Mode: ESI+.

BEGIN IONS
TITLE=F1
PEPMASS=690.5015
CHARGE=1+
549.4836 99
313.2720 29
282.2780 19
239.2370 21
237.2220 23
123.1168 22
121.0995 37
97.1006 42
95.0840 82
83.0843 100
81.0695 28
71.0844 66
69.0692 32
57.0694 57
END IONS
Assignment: Level 3: PE 32:1 | C37H72NO8P | [M+H]+. RT = 38.0 min.
Fragment ions: m/z 57.0694 C4H9+; m/z 69.0692 C5H9+; m/z 71.0844 C5H11+; m/z 81.0695 C6H9+; m/z 83.0843 C6H11+; m/z 95.0840 C7H11+; m/z 97.1006 C7H13+; m/z 121.0995 C9H13+; m/z 123.1168 C9H15+; m/z 282.2780 C18H36NO+; m/z 313.2720 C19H37O3+; m/z 549.4836 C35H65O4+ (loss of C2H8NO4P)

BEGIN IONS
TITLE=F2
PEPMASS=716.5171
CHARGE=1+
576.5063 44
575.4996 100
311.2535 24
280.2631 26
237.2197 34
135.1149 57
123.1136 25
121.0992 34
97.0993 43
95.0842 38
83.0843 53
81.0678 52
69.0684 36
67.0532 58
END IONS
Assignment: Level 3: PE 34:2 | C39H74NO8P | [M+H]+. RT = 37.7 min.
Fragment ions: m/z 67.0532 C5H7+; m/z 69.0684 C5H9+; m/z 83.0843 C6H11+; m/z 95.0842 C7H11+; m/z 121.0992 C9H13+; m/z 135.1149 C10H15+; m/z 237.2197 C16H29O+; m/z 311.2535 C19H35O3+; m/z 575.4996 C37H67O4+ (loss of C2H8NO4P); m/z 576.5063 C33H71NO4P+ (loss of C6H4O4)

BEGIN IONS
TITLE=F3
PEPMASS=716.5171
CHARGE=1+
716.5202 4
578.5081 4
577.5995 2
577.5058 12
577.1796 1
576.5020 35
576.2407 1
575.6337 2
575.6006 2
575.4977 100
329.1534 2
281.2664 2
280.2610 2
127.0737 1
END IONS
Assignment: Level 3: PE 34:2 | C39H74NO8P | [M+H]+. Sum composition; the individual chains are not resolved. RT = 37.9 min.
Fragment ions: m/z 575.4977 C37H67O4+ (loss of C2H8NO4P); m/z 716.5202 C39H75NO8P+ precursor

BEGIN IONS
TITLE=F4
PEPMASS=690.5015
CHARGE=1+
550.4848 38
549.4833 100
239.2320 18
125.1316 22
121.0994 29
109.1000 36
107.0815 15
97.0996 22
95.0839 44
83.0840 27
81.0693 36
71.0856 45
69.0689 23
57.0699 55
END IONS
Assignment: [M+H]+ of PE 32:1, C37H72NO8P (rule-based lipid annotation). Only the total of carbons and double bonds is known. RT = 38.0 min.
Fragment ions: m/z 57.0699 C4H9+; m/z 69.0689 C5H9+; m/z 71.0856 C5H11+; m/z 81.0693 C6H9+; m/z 83.0840 C6H11+; m/z 95.0839 C7H11+; m/z 97.0996 C7H13+; m/z 109.1000 C8H13+; m/z 121.0994 C9H13+; m/z 125.1316 C9H17+; m/z 549.4833 C35H65O4+ (loss of C2H8NO4P)

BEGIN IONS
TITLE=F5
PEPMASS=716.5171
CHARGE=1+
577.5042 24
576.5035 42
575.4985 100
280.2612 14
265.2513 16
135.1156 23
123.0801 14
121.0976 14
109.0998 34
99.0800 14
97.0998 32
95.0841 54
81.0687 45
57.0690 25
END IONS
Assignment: Fragments are those of a phosphatidylethanolamine. Mass fits PE 34:2, C39H74NO8P, as [M+H]+. Sum composition; the individual chains are not resolved. RT = 37.2 min.
Fragment ions: m/z 57.0690 C4H9+; m/z 81.0687 C6H9+; m/z 95.0841 C7H11+; m/z 97.0998 C7H13+; m/z 99.0800 C6H11O+; m/z 109.0998 C8H13+; m/z 123.0801 C8H11O+; m/z 135.1156 C10H15+; m/z 265.2513 C18H33O+; m/z 280.2612 C18H34NO+; m/z 575.4985 C37H67O4+ (loss of C2H8NO4P)

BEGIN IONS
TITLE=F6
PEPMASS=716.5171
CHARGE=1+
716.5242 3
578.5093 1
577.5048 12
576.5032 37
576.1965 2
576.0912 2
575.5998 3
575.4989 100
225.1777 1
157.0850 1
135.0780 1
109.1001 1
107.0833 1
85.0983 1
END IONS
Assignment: [M+H]+ of PE 34:2, C39H74NO8P (rule-based lipid annotation). RT = 38.1 min.
Fragment ions: m/z 575.4989 C37H67O4+ (loss of C2H8NO4P); m/z 716.5242 C39H75NO8P+ precursor

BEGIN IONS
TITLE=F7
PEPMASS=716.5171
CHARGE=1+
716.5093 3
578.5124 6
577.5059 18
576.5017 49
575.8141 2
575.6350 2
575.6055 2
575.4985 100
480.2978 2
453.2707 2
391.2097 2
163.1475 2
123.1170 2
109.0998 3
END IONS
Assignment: [M+H]+ of PE 34:2, C39H74NO8P (rule-based lipid annotation). Only the total of carbons and double bonds is known. RT = 37.3 min.
Fragment ions: m/z 575.4985 C37H67O4+ (loss of C2H8NO4P); m/z 578.5124 C36H68NO4+ (loss of C3H7O4P); m/z 716.5093 C39H75NO8P+ precursor

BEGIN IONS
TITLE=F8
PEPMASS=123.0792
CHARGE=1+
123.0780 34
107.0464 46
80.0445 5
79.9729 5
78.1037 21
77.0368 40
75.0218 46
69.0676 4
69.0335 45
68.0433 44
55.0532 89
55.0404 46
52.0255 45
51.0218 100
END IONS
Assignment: Ion C8H11O+, likely [M+H]+ of C8H10O; structure open. RT = 37.7 min.
Fragment ions: m/z 51.0218 C4H3+ (loss of C4H8O); m/z 55.0532 C4H7+ (loss of C4H4O); m/z 69.0335 C4H5O+ (loss of C4H6); m/z 123.0780 C8H11O+ precursor
Candidates for C8H10O [M+H]+, with the chance of each: 2-Phenylethanol, OCCc1ccccc1, p=0.44; 4-cyclobutylcyclobut-2-en-1-one, O=C1C=CC1C1CCC1, p=0.04; 2-methylhept-1-en-4-yn-3-one, C=C(C)C(=O)C#CCC, p=0.03; something else, p=0.49

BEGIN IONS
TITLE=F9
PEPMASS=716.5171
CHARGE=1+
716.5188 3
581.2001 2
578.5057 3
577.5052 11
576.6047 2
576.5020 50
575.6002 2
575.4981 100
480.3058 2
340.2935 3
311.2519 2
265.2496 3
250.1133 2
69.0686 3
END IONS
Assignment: phosphatidylethanolamine; PE 34:2; C39H74NO8P; [M+H]+. Only the total of carbons and double bonds is known. RT = 37.6 min.
Fragment ions: m/z 575.4981 C37H67O4+ (loss of C2H8NO4P); m/z 716.5188 C39H75NO8P+ precursor

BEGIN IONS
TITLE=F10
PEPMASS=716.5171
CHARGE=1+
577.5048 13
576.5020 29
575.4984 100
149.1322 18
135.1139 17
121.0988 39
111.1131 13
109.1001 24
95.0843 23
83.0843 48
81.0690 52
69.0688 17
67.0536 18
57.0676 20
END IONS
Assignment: Lipid: PE 34:2 (C39H74NO8P, [M+H]+). RT = 38.0 min.
Fragment ions: m/z 67.0536 C5H7+; m/z 69.0688 C5H9+; m/z 81.0690 C6H9+; m/z 83.0843 C6H11+; m/z 95.0843 C7H11+; m/z 109.1001 C8H13+; m/z 149.1322 C11H17+; m/z 575.4984 C37H67O4+ (loss of C2H8NO4P)

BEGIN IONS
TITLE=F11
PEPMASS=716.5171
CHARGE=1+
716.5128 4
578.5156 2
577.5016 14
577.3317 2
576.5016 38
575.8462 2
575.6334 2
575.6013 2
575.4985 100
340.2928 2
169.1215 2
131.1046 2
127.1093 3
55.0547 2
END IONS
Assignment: Fragments are those of a phosphatidylethanolamine. Mass fits PE 34:2, C39H74NO8P, as [M+H]+. Sum composition; the individual chains are not resolved. RT = 37.6 min.
Fragment ions: m/z 575.4985 C37H67O4+ (loss of C2H8NO4P); m/z 716.5128 C39H75NO8P+ precursor

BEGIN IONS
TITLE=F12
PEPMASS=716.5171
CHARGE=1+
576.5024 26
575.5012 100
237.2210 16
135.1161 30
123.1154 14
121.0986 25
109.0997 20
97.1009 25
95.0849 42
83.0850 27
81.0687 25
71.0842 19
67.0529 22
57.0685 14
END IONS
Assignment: phosphatidylethanolamine; PE 34:2; C39H74NO8P; [M+H]+. RT = 37.8 min.
Fragment ions: m/z 57.0685 C4H9+; m/z 67.0529 C5H7+; m/z 71.0842 C5H11+; m/z 81.0687 C6H9+; m/z 83.0850 C6H11+; m/z 95.0849 C7H11+; m/z 97.1009 C7H13+; m/z 109.0997 C8H13+; m/z 123.1154 C9H15+; m/z 135.1161 C10H15+; m/z 575.5012 C37H67O4+ (loss of C2H8NO4P)

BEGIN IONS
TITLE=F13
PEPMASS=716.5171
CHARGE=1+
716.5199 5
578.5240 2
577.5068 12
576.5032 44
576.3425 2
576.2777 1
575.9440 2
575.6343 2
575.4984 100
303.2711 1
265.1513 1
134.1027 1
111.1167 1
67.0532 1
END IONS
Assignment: phosphatidylethanolamine; PE 34:2; C39H74NO8P; [M+H]+. RT = 38.0 min.
Fragment ions: m/z 575.4984 C37H67O4+ (loss of C2H8NO4P); m/z 716.5199 C39H75NO8P+ precursor

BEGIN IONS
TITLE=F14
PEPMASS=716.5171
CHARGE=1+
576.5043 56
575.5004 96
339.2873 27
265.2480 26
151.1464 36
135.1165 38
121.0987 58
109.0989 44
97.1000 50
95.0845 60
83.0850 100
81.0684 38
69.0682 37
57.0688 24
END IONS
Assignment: Fragments are those of a phosphatidylethanolamine. Mass fits PE 34:2, C39H74NO8P, as [M+H]+. Sum composition; the individual chains are not resolved. RT = 37.5 min.
Fragment ions: m/z 57.0688 C4H9+; m/z 69.0682 C5H9+; m/z 81.0684 C6H9+; m/z 83.0850 C6H11+; m/z 95.0845 C7H11+; m/z 97.1000 C7H13+; m/z 135.1165 C10H15+; m/z 151.1464 C11H19+; m/z 339.2873 C21H39O3+; m/z 575.5004 C37H67O4+ (loss of C2H8NO4P); m/z 576.5043 C33H71NO4P+ (loss of C6H4O4)

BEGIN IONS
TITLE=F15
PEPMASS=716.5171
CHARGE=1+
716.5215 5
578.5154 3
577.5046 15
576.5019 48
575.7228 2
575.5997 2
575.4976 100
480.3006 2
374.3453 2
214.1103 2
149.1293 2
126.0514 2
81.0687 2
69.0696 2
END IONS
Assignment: phosphatidylethanolamine; PE 34:2; C39H74NO8P; [M+H]+. Only the total of carbons and double bonds is known. RT = 37.8 min.
Fragment ions: m/z 575.4976 C37H67O4+ (loss of C2H8NO4P); m/z 716.5215 C39H75NO8P+ precursor

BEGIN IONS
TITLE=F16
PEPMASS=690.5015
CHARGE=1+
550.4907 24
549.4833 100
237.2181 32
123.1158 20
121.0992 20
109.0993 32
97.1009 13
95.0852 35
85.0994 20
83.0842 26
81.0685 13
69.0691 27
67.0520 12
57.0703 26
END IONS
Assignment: Fragments are those of a phosphatidylethanolamine. Mass fits PE 32:1, C37H72NO8P, as [M+H]+. RT = 37.5 min.
Fragment ions: m/z 57.0703 C4H9+; m/z 69.0691 C5H9+; m/z 81.0685 C6H9+; m/z 83.0842 C6H11+; m/z 85.0994 C6H13+; m/z 95.0852 C7H11+; m/z 97.1009 C7H13+; m/z 109.0993 C8H13+; m/z 121.0992 C9H13+; m/z 123.1158 C9H15+; m/z 237.2181 C16H29O+; m/z 549.4833 C35H65O4+ (loss of C2H8NO4P); m/z 550.4907 C31H69NO4P+ (loss of C6H4O4)

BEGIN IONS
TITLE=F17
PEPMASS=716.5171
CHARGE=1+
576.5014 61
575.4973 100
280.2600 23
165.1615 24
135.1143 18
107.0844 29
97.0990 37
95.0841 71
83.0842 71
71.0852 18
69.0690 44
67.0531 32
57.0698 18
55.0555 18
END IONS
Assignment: Fragments are those of a phosphatidylethanolamine. Mass fits PE 34:2, C39H74NO8P, as [M+H]+. RT = 37.4 min.
Fragment ions: m/z 57.0698 C4H9+; m/z 67.0531 C5H7+; m/z 69.0690 C5H9+; m/z 71.0852 C5H11+; m/z 83.0842 C6H11+; m/z 95.0841 C7H11+; m/z 107.0844 C8H11+; m/z 165.1615 C12H21+; m/z 280.2600 C18H34NO+; m/z 575.4973 C37H67O4+ (loss of C2H8NO4P)

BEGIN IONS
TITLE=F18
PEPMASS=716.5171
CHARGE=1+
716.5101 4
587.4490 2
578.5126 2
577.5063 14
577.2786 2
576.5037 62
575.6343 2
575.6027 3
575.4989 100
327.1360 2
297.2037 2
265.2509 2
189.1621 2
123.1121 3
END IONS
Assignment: phosphatidylethanolamine; PE 34:2; C39H74NO8P; [M+H]+. Sum composition; the individual chains are not resolved. RT = 37.7 min.
Fragment ions: m/z 575.4989 C37H67O4+ (loss of C2H8NO4P); m/z 576.5037 C33H71NO4P+ (loss of C6H4O4); m/z 716.5101 C39H75NO8P+ precursor

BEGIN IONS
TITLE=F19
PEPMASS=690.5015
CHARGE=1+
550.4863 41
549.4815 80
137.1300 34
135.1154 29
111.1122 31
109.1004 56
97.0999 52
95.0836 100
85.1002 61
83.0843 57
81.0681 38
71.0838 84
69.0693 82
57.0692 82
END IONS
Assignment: [M+H]+ of PE 32:1, C37H72NO8P (rule-based lipid annotation). Sum composition; the individual chains are not resolved. RT = 37.8 min.
Fragment ions: m/z 57.0692 C4H9+; m/z 69.0693 C5H9+; m/z 83.0843 C6H11+; m/z 85.1002 C6H13+; m/z 97.0999 C7H13+; m/z 109.1004 C8H13+; m/z 135.1154 C10H15+; m/z 549.4815 C35H65O4+ (loss of C2H8NO4P)

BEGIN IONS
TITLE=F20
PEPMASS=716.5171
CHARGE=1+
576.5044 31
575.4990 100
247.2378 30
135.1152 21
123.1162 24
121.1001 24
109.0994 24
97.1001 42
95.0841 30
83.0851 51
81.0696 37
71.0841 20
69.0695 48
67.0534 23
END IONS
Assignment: PE 34:2, C39H74NO8P, [M+H]+; phosphatidylethanolamine by its class-specific fragments. RT = 37.9 min.
Fragment ions: m/z 67.0534 C5H7+; m/z 69.0695 C5H9+; m/z 71.0841 C5H11+; m/z 81.0696 C6H9+; m/z 83.0851 C6H11+; m/z 95.0841 C7H11+; m/z 97.1001 C7H13+; m/z 109.0994 C8H13+; m/z 121.1001 C9H13+; m/z 123.1162 C9H15+; m/z 135.1152 C10H15+; m/z 575.4990 C37H67O4+ (loss of C2H8NO4P)

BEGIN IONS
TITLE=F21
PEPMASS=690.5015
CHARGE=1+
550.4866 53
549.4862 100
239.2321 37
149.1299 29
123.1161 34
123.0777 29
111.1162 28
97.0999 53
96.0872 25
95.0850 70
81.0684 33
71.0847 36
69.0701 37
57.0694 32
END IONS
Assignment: Level 3: PE 32:1 | C37H72NO8P | [M+H]+. RT = 37.4 min.
Fragment ions: m/z 57.0694 C4H9+; m/z 69.0701 C5H9+; m/z 71.0847 C5H11+; m/z 81.0684 C6H9+; m/z 95.0850 C7H11+; m/z 97.0999 C7H13+; m/z 111.1162 C8H15+; m/z 123.1161 C9H15+; m/z 549.4862 C35H65O4+ (loss of C2H8NO4P)

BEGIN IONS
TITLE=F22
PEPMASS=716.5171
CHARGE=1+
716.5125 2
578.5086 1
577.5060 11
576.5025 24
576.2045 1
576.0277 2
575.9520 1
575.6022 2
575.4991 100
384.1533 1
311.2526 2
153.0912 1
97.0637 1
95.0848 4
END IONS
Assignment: Fragments are those of a phosphatidylethanolamine. Mass fits PE 34:2, C39H74NO8P, as [M+H]+. Sum composition; the individual chains are not resolved. RT = 37.4 min.
Fragment ions: m/z 575.4991 C37H67O4+ (loss of C2H8NO4P); m/z 716.5125 C39H75NO8P+ precursor

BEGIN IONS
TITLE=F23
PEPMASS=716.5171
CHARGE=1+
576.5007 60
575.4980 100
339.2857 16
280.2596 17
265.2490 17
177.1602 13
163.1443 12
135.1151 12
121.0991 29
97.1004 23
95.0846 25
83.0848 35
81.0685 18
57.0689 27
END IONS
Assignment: Lipid: PE 34:2 (C39H74NO8P, [M+H]+). RT = 38.1 min.
Fragment ions: m/z 57.0689 C4H9+; m/z 81.0685 C6H9+; m/z 83.0848 C6H11+; m/z 95.0846 C7H11+; m/z 97.1004 C7H13+; m/z 121.0991 C9H13+; m/z 135.1151 C10H15+; m/z 265.2490 C18H33O+; m/z 280.2596 C18H34NO+; m/z 339.2857 C21H39O3+; m/z 575.4980 C37H67O4+ (loss of C2H8NO4P)

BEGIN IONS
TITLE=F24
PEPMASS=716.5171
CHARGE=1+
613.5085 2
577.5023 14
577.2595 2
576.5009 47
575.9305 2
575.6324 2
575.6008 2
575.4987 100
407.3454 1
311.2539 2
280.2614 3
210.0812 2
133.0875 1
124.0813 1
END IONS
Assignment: Fragments are those of a phosphatidylethanolamine. Mass fits PE 34:2, C39H74NO8P, as [M+H]+. Only the total of carbons and double bonds is known. RT = 38.1 min.
Fragment ions: m/z 575.4987 C37H67O4+ (loss of C2H8NO4P)

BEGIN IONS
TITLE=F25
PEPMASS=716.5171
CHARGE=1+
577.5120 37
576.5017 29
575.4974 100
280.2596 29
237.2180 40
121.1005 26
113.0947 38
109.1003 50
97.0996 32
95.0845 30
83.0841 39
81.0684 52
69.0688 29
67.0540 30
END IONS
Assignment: [M+H]+ of PE 34:2, C39H74NO8P (rule-based lipid annotation). Sum composition; the individual chains are not resolved. RT = 37.6 min.
Fragment ions: m/z 67.0540 C5H7+; m/z 69.0688 C5H9+; m/z 81.0684 C6H9+; m/z 83.0841 C6H11+; m/z 95.0845 C7H11+; m/z 97.0996 C7H13+; m/z 109.1003 C8H13+; m/z 113.0947 C7H13O+; m/z 121.1005 C9H13+; m/z 237.2180 C16H29O+; m/z 280.2596 C18H34NO+; m/z 575.4974 C37H67O4+ (loss of C2H8NO4P); m/z 577.5120 C37H69O4+ (loss of C2H6NO4P)

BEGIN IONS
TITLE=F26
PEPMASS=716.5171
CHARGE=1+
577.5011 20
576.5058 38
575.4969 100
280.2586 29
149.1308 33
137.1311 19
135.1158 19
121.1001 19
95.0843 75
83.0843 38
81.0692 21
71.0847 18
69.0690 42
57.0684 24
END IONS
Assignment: [M+H]+ of PE 34:2, C39H74NO8P (rule-based lipid annotation). RT = 37.3 min.
Fragment ions: m/z 57.0684 C4H9+; m/z 69.0690 C5H9+; m/z 71.0847 C5H11+; m/z 81.0692 C6H9+; m/z 83.0843 C6H11+; m/z 95.0843 C7H11+; m/z 121.1001 C9H13+; m/z 135.1158 C10H15+; m/z 137.1311 C10H17+; m/z 149.1308 C11H17+; m/z 575.4969 C37H67O4+ (loss of C2H8NO4P); m/z 576.5058 C33H71NO4P+ (loss of C6H4O4)

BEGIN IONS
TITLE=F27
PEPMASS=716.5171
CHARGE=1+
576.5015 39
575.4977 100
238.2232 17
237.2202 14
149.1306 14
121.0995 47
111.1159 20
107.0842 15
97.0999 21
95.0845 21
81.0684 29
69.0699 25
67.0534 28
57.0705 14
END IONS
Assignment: Level 3: PE 34:2 | C39H74NO8P | [M+H]+. Only the total of carbons and double bonds is known. RT = 37.9 min.
Fragment ions: m/z 67.0534 C5H7+; m/z 69.0699 C5H9+; m/z 81.0684 C6H9+; m/z 95.0845 C7H11+; m/z 97.0999 C7H13+; m/z 107.0842 C8H11+; m/z 111.1159 C8H15+; m/z 121.0995 C9H13+; m/z 149.1306 C11H17+; m/z 237.2202 C16H29O+; m/z 575.4977 C37H67O4+ (loss of C2H8NO4P)

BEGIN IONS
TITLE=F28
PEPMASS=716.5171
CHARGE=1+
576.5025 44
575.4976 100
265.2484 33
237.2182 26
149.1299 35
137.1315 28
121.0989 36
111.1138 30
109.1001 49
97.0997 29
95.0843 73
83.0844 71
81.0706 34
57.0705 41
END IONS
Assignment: phosphatidylethanolamine; PE 34:2; C39H74NO8P; [M+H]+. Only the total of carbons and double bonds is known. RT = 37.8 min.
Fragment ions: m/z 57.0705 C4H9+; m/z 83.0844 C6H11+; m/z 95.0843 C7H11+; m/z 97.0997 C7H13+; m/z 109.1001 C8H13+; m/z 137.1315 C10H17+; m/z 237.2182 C16H29O+; m/z 575.4976 C37H67O4+ (loss of C2H8NO4P)

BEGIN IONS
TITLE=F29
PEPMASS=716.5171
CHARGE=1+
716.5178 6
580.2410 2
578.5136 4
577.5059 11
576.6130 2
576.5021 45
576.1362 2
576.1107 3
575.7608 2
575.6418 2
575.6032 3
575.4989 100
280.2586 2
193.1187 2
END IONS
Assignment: [M+H]+ of PE 34:2, C39H74NO8P (rule-based lipid annotation). Sum composition; the individual chains are not resolved. RT = 37.9 min.
Fragment ions: m/z 575.4989 C37H67O4+ (loss of C2H8NO4P); m/z 716.5178 C39H75NO8P+ precursor

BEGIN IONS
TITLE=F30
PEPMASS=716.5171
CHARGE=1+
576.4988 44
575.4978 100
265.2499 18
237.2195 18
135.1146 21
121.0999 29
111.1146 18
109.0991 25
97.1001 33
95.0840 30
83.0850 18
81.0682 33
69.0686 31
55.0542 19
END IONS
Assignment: Fragments are those of a phosphatidylethanolamine. Mass fits PE 34:2, C39H74NO8P, as [M+H]+. RT = 37.6 min.
Fragment ions: m/z 55.0542 C4H7+; m/z 69.0686 C5H9+; m/z 81.0682 C6H9+; m/z 83.0850 C6H11+; m/z 95.0840 C7H11+; m/z 97.1001 C7H13+; m/z 121.0999 C9H13+; m/z 237.2195 C16H29O+; m/z 265.2499 C18H33O+; m/z 575.4978 C37H67O4+ (loss of C2H8NO4P)

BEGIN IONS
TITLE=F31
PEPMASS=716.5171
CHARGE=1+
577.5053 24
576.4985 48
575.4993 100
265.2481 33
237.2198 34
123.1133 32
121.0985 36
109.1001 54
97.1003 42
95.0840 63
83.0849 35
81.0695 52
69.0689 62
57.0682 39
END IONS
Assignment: PE 34:2, C39H74NO8P, [M+H]+; phosphatidylethanolamine by its class-specific fragments. RT = 37.4 min.
Fragment ions: m/z 69.0689 C5H9+; m/z 81.0695 C6H9+; m/z 83.0849 C6H11+; m/z 95.0840 C7H11+; m/z 97.1003 C7H13+; m/z 109.1001 C8H13+; m/z 237.2198 C16H29O+; m/z 575.4993 C37H67O4+ (loss of C2H8NO4P)

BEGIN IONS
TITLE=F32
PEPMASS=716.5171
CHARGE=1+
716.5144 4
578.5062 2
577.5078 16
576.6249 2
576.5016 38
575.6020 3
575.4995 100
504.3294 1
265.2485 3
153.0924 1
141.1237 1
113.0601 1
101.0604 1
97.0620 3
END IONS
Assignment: phosphatidylethanolamine; PE 34:2; C39H74NO8P; [M+H]+. RT = 37.5 min.
Fragment ions: m/z 575.4995 C37H67O4+ (loss of C2H8NO4P); m/z 716.5144 C39H75NO8P+ precursor

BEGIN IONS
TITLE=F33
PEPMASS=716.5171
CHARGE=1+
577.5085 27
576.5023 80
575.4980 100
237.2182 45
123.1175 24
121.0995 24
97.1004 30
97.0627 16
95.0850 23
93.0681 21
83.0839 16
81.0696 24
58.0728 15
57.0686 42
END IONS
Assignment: PE 34:2, C39H74NO8P, [M+H]+; phosphatidylethanolamine by its class-specific fragments. Sum composition; the individual chains are not resolved. RT = 38.1 min.
Fragment ions: m/z 57.0686 C4H9+; m/z 81.0696 C6H9+; m/z 83.0839 C6H11+; m/z 93.0681 C7H9+; m/z 95.0850 C7H11+; m/z 97.1004 C7H13+; m/z 121.0995 C9H13+; m/z 237.2182 C16H29O+; m/z 575.4980 C37H67O4+ (loss of C2H8NO4P)

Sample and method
Organism: Brachypodium distachyon
MS platform: 6520 Quadrupole Time-of-Flight LC/MS
Preparation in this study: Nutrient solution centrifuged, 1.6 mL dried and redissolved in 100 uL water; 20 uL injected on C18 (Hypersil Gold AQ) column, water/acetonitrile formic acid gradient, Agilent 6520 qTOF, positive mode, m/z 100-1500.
Strain: Bd21 and SBW25
Material: plant growth solution
Dataset: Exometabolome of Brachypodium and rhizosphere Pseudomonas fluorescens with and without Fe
